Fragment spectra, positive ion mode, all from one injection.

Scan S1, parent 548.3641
{51.0319, 2},{72.8806, 2},{87.0442, 18} = C4H7O2+,{88.9977, 2},{89.0598, 100} = C4H9O2+
{102.0916, 3},{103.0391, 18} = C4H7O3+,{131.0703, 3},{133.0860, 74} = C6H13O3+,{168.8000, 3}
{177.1121, 27} = C8H17O4+,{178.8955, 3},{195.8040, 3},{197.7804, 3},{202.1073, 4} = C9H16NO4+
{221.1389, 4},{250.1136, 3},{283.1753, 4},{286.0368, 3},{295.3046, 3}
{503.3063, 11} = C22H47O12+ (loss of C2H7N),{548.3607, 4} = C24H54NO12+ precursor
What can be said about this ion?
Likely formula C24H50O12 ([M+NH4]+, ion C24H54NO12+). Retention 123 s.
Possible structures for C24H50O12 [M+NH4]+ (probability): CCOCCOCCOCCOCCOCCOCCOCCOCCOCCOCCOCCO (in silico): 0.13 | none of these: 0.87

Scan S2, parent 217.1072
{55.0547, 9} = C4H7+ (loss of C6H10O5),{83.0493, 19} = C5H7O+ (loss of C5H10O4),{83.0857, 2},{85.0649, 3},{89.0233, 3}
{89.0598, 14} = C4H9O2+ (loss of C6H8O3),{101.0598, 16} = C5H9O2+ (loss of C5H8O3),{111.0441, 67} = C6H7O2+ (loss of C4H10O3),{112.0473, 2},{127.0754, 5} = C7H11O2+ (loss of C3H6O3)
{129.0546, 20} = C6H9O3+ (loss of C4H8O2),{134.8866, 2},{155.0704, 100} = C8H11O3+ (loss of C2H6O2),{156.0739, 4},{173.0810, 89} = C8H13O4+ (loss of C2H4O)
{174.0843, 4},{199.0966, 8} = C10H15O4+ (loss of H2O),{217.1073, 63} = C10H17O5+ precursor
What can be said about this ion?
Composition C10H17O5+; not identified further. Retention 124 s.

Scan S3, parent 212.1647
{71.0495, 18} = C4H7O+ (loss of C8H15NO),{74.9312, 48},{81.0701, 8} = C6H9+ (loss of C6H13NO2),{84.9600, 25},{87.0444, 8} = C4H7O2+ (loss of C8H15N)
{88.0761, 15},{88.9529, 32},{93.0699, 10} = C7H9+ (loss of C5H13NO2),{97.0649, 100} = C6H9O+ (loss of C6H13NO),{105.0700, 8} = C8H9+ (loss of C4H13NO2)
{107.0858, 25} = C8H11+ (loss of C4H11NO2),{109.1012, 24} = C8H13+ (loss of C4H9NO2),{115.9576, 10},{119.0859, 10} = C9H11+ (loss of C3H11NO2),{123.0805, 8} = C8H11O+ (loss of C4H11NO)
{130.9066, 18},{133.9683, 24},{135.9651, 19},{147.1169, 28} = C11H15+ (loss of CH7NO2),{147.9444, 19}
{151.1121, 70} = C10H15O+ (loss of C2H7NO),{151.9786, 9},{152.1159, 18},{153.0916, 9} = C9H13O2+ (loss of C3H9N),{153.9760, 8}
{193.1230, 18},{195.1384, 60} = C12H19O2+ (loss of NH3),{212.1648, 62} = C12H22NO2+ precursor
What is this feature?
Likely formula C12H18O2 ([M+NH4]+, ion C12H22NO2+). Retention 125 s.

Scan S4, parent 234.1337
{83.0492, 3},{89.0598, 6} = C4H9O2+ (loss of C6H11NO3),{101.0598, 4},{111.0441, 22} = C6H7O2+ (loss of C4H13NO3),{129.0547, 7} = C6H9O3+ (loss of C4H11NO2)
{155.0704, 33} = C8H11O3+ (loss of C2H9NO2),{173.0810, 48} = C8H13O4+ (loss of C2H7NO),{174.0845, 2},{199.0966, 7} = C10H15O4+ (loss of H2O + NH3),{217.1074, 100} = C10H17O5+ (loss of NH3)
{218.1108, 5}
Best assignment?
Composition C10H20NO5+; not identified further. Retention 126 s.

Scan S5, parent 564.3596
{87.0442, 11} = C4H7O2+,{89.0598, 100} = C4H9O2+,{90.0631, 2},{107.0703, 2},{131.0704, 4} = C6H11O3+
{133.0861, 65} = C6H13O3+,{175.0966, 2} = C8H15O4+,{177.1123, 19} = C8H17O4+,{221.1390, 3} = C10H21O5+,{447.3477, 3}
{547.3320, 3} = C24H51O13+ (loss of NH3)
Identity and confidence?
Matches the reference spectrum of dodecaethylene glycol. Formula C24H50O13, ion [M+NH4]+, structure OCCOCCOCCOCCOCCOCCOCCOCCOCCOCCOCCOCCO. Stereochemistry is not determined. Retention 126 s.

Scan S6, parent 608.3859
{87.0442, 12} = C4H7O2+,{89.0598, 100} = C4H9O2+,{107.0705, 2},{131.0704, 5},{133.0860, 60} = C6H13O3+
{175.0969, 2},{177.1123, 17} = C8H17O4+,{221.1390, 2} = C10H21O5+,{447.3460, 3},{591.3566, 3}
Which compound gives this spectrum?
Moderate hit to HO-PEG13-OH, OCCOCCOCCOCCOCCOCCOCCOCCOCCOCCOCCOCCOCCO; C26H54O14 as [M+NH4]+. The formula is firmer than the structure. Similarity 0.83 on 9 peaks. Retention 130 s.

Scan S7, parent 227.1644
{69.0703, 7} = C5H9+ (loss of C8H14O3),{71.0495, 15} = C4H7O+ (loss of C9H16O2),{74.9312, 10},{81.0701, 9} = C6H9+ (loss of C7H14O3),{93.0701, 10} = C7H9+ (loss of C6H14O3)
{95.0857, 7} = C7H11+ (loss of C6H12O3),{97.0650, 7} = C6H9O+ (loss of C7H14O2),{99.0441, 9} = C5H7O2+ (loss of C8H16O),{99.0805, 10} = C6H11O+ (loss of C7H12O2),{107.0856, 11} = C8H11+ (loss of C5H12O3)
{109.1013, 100} = C8H13+ (loss of C5H10O3),{121.1012, 13} = C9H13+ (loss of C4H10O3),{123.0804, 33} = C8H11O+ (loss of C5H12O2),{123.1170, 8} = C9H15+ (loss of C4H8O3),{125.0964, 7} = C8H13O+ (loss of C5H10O2)
{127.1119, 38} = C8H15O+ (loss of C5H8O2),{133.1015, 12} = C10H13+ (loss of C3H10O3),{135.0805, 7},{149.1328, 12} = C11H17+ (loss of C2H6O3),{151.1120, 39} = C10H15O+ (loss of C3H8O2)
{163.9401, 8},{167.1434, 7} = C11H19O+ (loss of C2H4O2),{173.1329, 10} = C13H17+ (loss of 3 H2O),{191.1431, 11} = C13H19O+ (loss of 2 H2O),{204.0505, 7}
{209.1536, 23} = C13H21O2+ (loss of H2O),{222.8499, 7},{222.8854, 6}
Annotation?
Composition C13H23O3+; not identified further. Retention 132 s.

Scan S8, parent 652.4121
{87.0442, 17} = C4H7O2+,{89.0598, 100} = C4H9O2+,{107.0704, 2},{131.0704, 4} = C6H11O3+,{133.0860, 64} = C6H13O3+
{175.0968, 3} = C8H15O4+,{177.1123, 18} = C8H17O4+,{221.1390, 2} = C10H21O5+,{447.3480, 3}
Identity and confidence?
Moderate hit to HO-PEG14-OH, OCCOCCOCCOCCOCCOCCOCCOCCOCCOCCOCCOCCOCCOCCO; C28H58O15 as [M+NH4]+. The formula is firmer than the structure. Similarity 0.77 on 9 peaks. Retention 133 s.

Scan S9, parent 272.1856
{58.0656, 6} = C3H8N+,{67.0546, 5} = C5H7+,{81.0701, 30} = C6H9+ (loss of C8H17NO4),{84.0810, 6} = C5H10N+ (loss of C9H16O4),{95.0856, 5} = C7H11+ (loss of C7H15NO4)
{115.0390, 18} = C5H7O3+ (loss of C9H19NO),{123.1169, 100} = C9H15+ (loss of C5H11NO4),{124.1204, 4},{133.0496, 8} = C5H9O4+ (loss of C9H17N)
What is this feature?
Composition C14H26NO4+; not identified further. Retention 138 s.

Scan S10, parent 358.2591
{57.0705, 2},{80.9481, 2},{84.0808, 6} = C5H10N+,{85.0652, 7} = C5H9O+,{86.0966, 4} = C5H12N+
{101.0234, 16} = C4H5O3+,{102.0916, 11} = C5H12NO+,{119.9015, 2},{123.1170, 6} = C9H15+,{145.0493, 7} = C6H9O4+
{166.9510, 4},{184.1700, 5} = C11H22NO+ (loss of C8H14O4),{184.9618, 4},{201.1124, 13} = C10H17O4+ (loss of C9H19NO),{216.9533, 3}
{218.1394, 17} = C10H20NO4+ (loss of C9H16O),{234.9625, 4},{248.9238, 10},{258.1701, 90} = C13H24NO4+ (loss of C6H12O),{259.1736, 6}
{266.9351, 4},{294.8568, 5},{312.8669, 11},{358.2600, 100} = C19H36NO5+ precursor
What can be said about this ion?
Likely formula C19H35NO5 ([M+H]+, ion C19H36NO5+). Retention 148 s.
Possible structures for C19H35NO5 [M+H]+ (probability): CCCCOC(=O)CCC(=O)OCCN1C(C)(C)CC(O)CC1(C)C (in silico): 0.20 | CC(C)COC(=O)CCC(=O)OCCN1C(C)(C)CC(O)CC1(C)C (in silico): 0.03 | none of these: 0.77

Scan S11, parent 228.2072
{57.0704, 3},{72.0811, 100} = C4H10N+ (loss of C8H16N2O),{156.1386, 57} = C9H18NO+ (loss of C3H8N2),{183.1494, 52} = C10H19N2O+ (loss of C2H7N),{184.1532, 3}
Identity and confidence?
Composition C12H26N3O+; not identified further. Retention 151 s.

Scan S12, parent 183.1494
{55.0548, 3},{57.0704, 13} = C4H9+ (loss of C6H10N2O),{72.0811, 100} = C4H10N+ (loss of C6H9NO),{73.0845, 3},{81.0701, 2}
{83.0494, 2},{95.0856, 2},{100.0758, 12} = C5H10NO+ (loss of C5H9N),{113.9639, 7},{119.9878, 4}
{123.0804, 2},{123.1170, 3},{131.9744, 3},{137.9984, 5},{156.1386, 9} = C9H18NO+ (loss of HCN)
What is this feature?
Composition C10H19N2O+; not identified further. Retention 160 s.

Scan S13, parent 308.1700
{59.0497, 21} = C3H7O+,{69.0338, 100} = C4H5O+,{80.9481, 17},{87.0442, 41} = C4H7O2+,{101.0599, 72} = C5H9O2+
{102.0633, 2},{105.0548, 3},{119.0703, 53} = C5H11O3+ (loss of C8H15NO4),{123.0796, 2},{155.0703, 29} = C8H11O3+ (loss of C5H15NO4)
{173.0812, 17} = C8H13O4+ (loss of C5H13NO3),{184.8317, 3},{187.0964, 4} = C9H15O4+ (loss of C4H11NO3),{202.8423, 4},{205.1078, 22} = C9H17O5+ (loss of C4H9NO2)
{220.8519, 15},{238.8631, 15},{256.8737, 2},{259.1175, 2}
Identity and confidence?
Likely formula C13H22O7 ([M+NH4]+, ion C13H26NO7+). Retention 161 s.
Possible structures for C13H22O7 [M+NH4]+ (probability): COC(=O)CC(C)OC(=O)CC(C)OC(=O)CC(C)O: 0.46 | none of these: 0.54

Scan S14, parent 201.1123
{55.0548, 54} = C4H7+ (loss of C6H10O4),{67.0546, 45} = C5H7+ (loss of C5H10O4),{69.0702, 17} = C5H9+ (loss of C5H8O4),{71.0496, 28} = C4H7O+ (loss of C6H10O3),{76.9283, 29}
{81.0702, 100} = C6H9+ (loss of C4H8O4),{83.0493, 25} = C5H7O+ (loss of C5H10O3),{85.0650, 43} = C5H9O+ (loss of C5H8O3),{95.0856, 88} = C7H11+ (loss of C3H6O4),{96.0888, 15}
{99.0806, 10} = C6H11O+ (loss of C4H6O3),{101.0599, 71} = C5H9O2+ (loss of C5H8O2),{105.0701, 14} = C8H9+ (loss of C2H8O4),{111.0442, 75} = C6H7O2+ (loss of C4H10O2),{119.0856, 12} = C9H11+ (loss of CH6O4)
{121.1016, 14} = C9H13+ (loss of CH4O4),{123.1170, 11} = C9H15+ (loss of CH2O4),{128.9511, 11},{129.0548, 71} = C6H9O3+ (loss of C4H8O),{135.9655, 18}
{147.0654, 29} = C6H11O4+ (loss of C4H6),{147.1170, 46},{148.1202, 13},{153.9757, 10},{165.1277, 32}
{183.1386, 13},{184.0344, 43},{201.1122, 81} = C10H17O4+ precursor
Best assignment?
Composition C10H17O4+; not identified further. Retention 161 s.

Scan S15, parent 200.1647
{55.0547, 11} = C4H7+ (loss of C7H15NO2),{67.0546, 36} = C5H7+ (loss of C6H15NO2),{69.0703, 21} = C5H9+ (loss of C6H13NO2),{71.0495, 24} = C4H7O+ (loss of C7H15NO),{74.0968, 10}
{76.9282, 43},{81.0701, 99} = C6H9+ (loss of C5H13NO2),{83.0855, 8} = C6H11+ (loss of C5H11NO2),{85.0650, 49} = C5H9O+ (loss of C6H13NO),{91.0542, 9} = C7H7+ (loss of C4H15NO2)
{95.0856, 100} = C7H11+ (loss of C4H11NO2),{101.0599, 8} = C5H9O2+ (loss of C6H13N),{105.0700, 12} = C8H9+ (loss of C3H13NO2),{117.9546, 16},{119.0857, 12} = C9H11+ (loss of C2H11NO2)
{121.1013, 13} = C9H13+ (loss of C2H9NO2),{123.1169, 14} = C9H15+ (loss of C2H7NO2),{128.9509, 28},{135.9457, 9},{135.9653, 31}
{137.1329, 11} = C10H17+ (loss of CH5NO2),{146.9615, 21},{147.1170, 51} = C11H15+ (loss of 2 H2O + NH3),{153.9758, 23},{158.9617, 9}
{165.1277, 34} = C11H17O+ (loss of H2O + NH3),{183.1382, 19} = C11H19O2+ (loss of NH3),{184.0344, 10}
Identity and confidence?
Composition C11H22NO2+; not identified further. Retention 162 s.

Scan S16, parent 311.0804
{80.9481, 4},{92.0496, 12} = C6H6N+,{108.0445, 26} = C6H6NO+,{110.0604, 3} = C6H8NO+,{123.0811, 3}
{154.0614, 3} = C6H8N3O2+ (loss of C6H7NO2S),{155.0689, 4},{156.0116, 58} = C6H6NO2S+ (loss of C6H9N3O2),{156.0770, 74} = C6H10N3O2+ (loss of C6H5NO2S),{189.1280, 1}
{218.0235, 12} = C6H8N3O4S+ (loss of C6H7N),{245.1036, 20} = C12H13N4O2+ (loss of H2O2S),{311.0806, 100} = C12H15N4O4S+ precursor
Annotation?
Putatively Sulfadimethoxine (C12H14N4O4S, [M+H]+): COc1cc(NS(=O)(=O)c2ccc(N)cc2)nc(OC)n1 Stereochemistry is not determined. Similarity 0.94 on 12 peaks. Retention 165 s.

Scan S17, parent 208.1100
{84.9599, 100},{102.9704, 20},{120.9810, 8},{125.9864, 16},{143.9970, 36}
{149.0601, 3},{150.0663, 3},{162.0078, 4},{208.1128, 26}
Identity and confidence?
Not annotated. Retention 167 s.

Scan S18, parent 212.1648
{55.0547, 9} = C4H7+ (loss of C8H15NO2),{57.0704, 12} = C4H9+ (loss of C8H13NO2),{67.0546, 18} = C5H7+ (loss of C7H15NO2),{69.0702, 38} = C5H9+ (loss of C7H13NO2),{81.0701, 32} = C6H9+ (loss of C6H13NO2)
{83.0856, 37} = C6H11+ (loss of C6H11NO2),{88.9527, 24},{93.0699, 33} = C7H9+ (loss of C5H13NO2),{95.0492, 13} = C6H7O+ (loss of C6H15NO),{95.0856, 26} = C7H11+ (loss of C5H11NO2)
{97.0647, 14} = C6H9O+ (loss of C6H13NO),{107.0856, 31} = C8H11+ (loss of C4H11NO2),{109.1012, 17} = C8H13+ (loss of C4H9NO2),{111.0805, 16} = C7H11O+ (loss of C5H11NO),{121.1014, 19} = C9H13+ (loss of C3H9NO2)
{123.1170, 31} = C9H15+ (loss of C3H7NO2),{133.9681, 13},{135.1166, 12} = C10H15+ (loss of C2H7NO2),{135.9653, 12},{137.0962, 14} = C9H13O+ (loss of C3H9NO)
{147.9441, 11},{149.1327, 60} = C11H17+ (loss of CH5NO2),{159.1172, 13} = C12H15+ (loss of 2 H2O + NH3),{166.1592, 67} = C11H20N+ (loss of CH2O2),{167.1430, 22} = C11H19O+ (loss of CH3NO)
{179.1064, 13},{184.1695, 12} = C11H22NO+ (loss of CO),{212.1647, 100} = C12H22NO2+ precursor
Which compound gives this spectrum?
Composition C12H22NO2+; not identified further. Retention 167 s.

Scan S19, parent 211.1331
{69.0703, 25} = C5H9+ (loss of C7H10O3),{81.0699, 21} = C6H9+ (loss of C6H10O3),{88.9529, 26},{93.0700, 22} = C7H9+ (loss of C5H10O3),{95.0493, 24} = C6H7O+ (loss of C6H12O2)
{95.0858, 31} = C7H11+ (loss of C5H8O3),{99.0442, 20} = C5H7O2+ (loss of C7H12O),{107.0855, 20} = C8H11+ (loss of C4H8O3),{109.0648, 9} = C7H9O+ (loss of C5H10O2),{109.1013, 23} = C8H13+ (loss of C4H6O3)
{119.0856, 9} = C9H11+ (loss of C3H8O3),{123.1170, 100} = C9H15+ (loss of C3H4O3),{133.1012, 27} = C10H13+ (loss of C2H6O3),{133.9681, 28},{135.0807, 21} = C9H11O+ (loss of C3H8O2)
{135.1171, 8} = C10H15+ (loss of C2H4O3),{135.9650, 10},{137.0961, 28} = C9H13O+ (loss of C3H6O2),{139.0755, 17} = C8H11O2+ (loss of C4H8O),{147.9443, 27}
{147.9896, 9},{151.1121, 33} = C10H15O+ (loss of C2H4O2),{153.0916, 8} = C9H13O2+ (loss of C3H6O),{153.9756, 8},{168.0766, 22}
{179.1071, 44} = C11H15O2+ (loss of CH4O),{193.1230, 18} = C12H17O2+ (loss of H2O),{211.1326, 13} = C12H19O3+ precursor
Identity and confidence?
Composition C12H19O3+; not identified further. Retention 168 s.

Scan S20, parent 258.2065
{67.0544, 11} = C5H7+ (loss of C9H21NO3),{69.0702, 16} = C5H9+ (loss of C9H19NO3),{71.9026, 8},{74.9313, 10},{81.0702, 71} = C6H9+ (loss of C8H19NO3)
{83.0858, 17} = C6H11+ (loss of C8H17NO3),{93.0702, 11} = C7H9+ (loss of C7H19NO3),{95.0856, 100} = C7H11+ (loss of C7H17NO3),{97.1012, 11} = C7H13+ (loss of C7H15NO3),{105.9317, 9}
{107.0856, 46} = C8H11+ (loss of C6H17NO3),{109.1014, 46} = C8H13+ (loss of C6H15NO3),{121.1018, 24} = C9H13+ (loss of C5H15NO3),{128.0664, 10},{135.1169, 18} = C10H15+ (loss of C4H13NO3)
{187.1489, 18} = C14H19+ (loss of H9NO3),{205.1605, 13},{223.0631, 9},{223.1696, 16} = C14H23O2+ (loss of H2O + NH3),{240.1956, 17} = C14H26NO2+ (loss of H2O)
Annotation?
Composition C14H28NO3+; not identified further. Retention 170 s.

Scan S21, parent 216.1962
{55.0548, 21} = C4H7+ (loss of C8H19NO2),{57.0704, 14} = C4H9+ (loss of C8H17NO2),{67.0546, 9} = C5H7+ (loss of C7H19NO2),{69.0702, 27} = C5H9+ (loss of C7H17NO2),{71.0858, 9} = C5H11+ (loss of C7H15NO2)
{81.0701, 31} = C6H9+ (loss of C6H17NO2),{83.0858, 50} = C6H11+ (loss of C6H15NO2),{85.0651, 7} = C5H9O+ (loss of C7H17NO),{93.0701, 13} = C7H9+ (loss of C5H17NO2),{95.0856, 17} = C7H11+ (loss of C5H15NO2)
{97.0649, 17} = C6H9O+ (loss of C6H17NO),{97.1013, 39} = C7H13+ (loss of C5H13NO2),{107.0857, 27} = C8H11+ (loss of C4H15NO2),{109.1015, 9} = C8H13+ (loss of C4H13NO2),{111.0806, 18} = C7H11O+ (loss of C5H15NO)
{114.0915, 7} = C6H12NO+ (loss of C6H14O),{121.1014, 27} = C9H13+ (loss of C3H13NO2),{123.1173, 8} = C9H15+ (loss of C3H11NO2),{125.0965, 14},{133.9271, 8}
{134.8866, 19},{135.1168, 8} = C10H15+ (loss of C2H11NO2),{151.9380, 23},{152.8974, 14},{163.1484, 100} = C12H19+ (loss of 2 H2O + NH3)
{181.1590, 48} = C12H21O+ (loss of H2O + NH3),{198.1854, 21} = C12H24NO+ (loss of H2O),{216.1964, 10} = C12H26NO2+ precursor
What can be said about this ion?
Composition C12H26NO2+; not identified further. Retention 171 s.

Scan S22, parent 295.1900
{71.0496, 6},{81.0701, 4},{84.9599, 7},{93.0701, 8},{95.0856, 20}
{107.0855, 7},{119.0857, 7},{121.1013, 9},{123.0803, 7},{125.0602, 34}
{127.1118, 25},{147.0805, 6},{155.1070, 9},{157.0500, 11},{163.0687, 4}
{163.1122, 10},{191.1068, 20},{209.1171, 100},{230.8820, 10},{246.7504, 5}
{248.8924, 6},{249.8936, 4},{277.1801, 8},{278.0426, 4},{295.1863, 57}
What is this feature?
Not annotated. Retention 173 s.

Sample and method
Source given for the study: environmental samples
MS platform: Q Exactive
Preparation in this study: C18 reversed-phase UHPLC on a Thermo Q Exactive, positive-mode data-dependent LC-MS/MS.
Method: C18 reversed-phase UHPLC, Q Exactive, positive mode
Project: EMP 500 Metabolomics
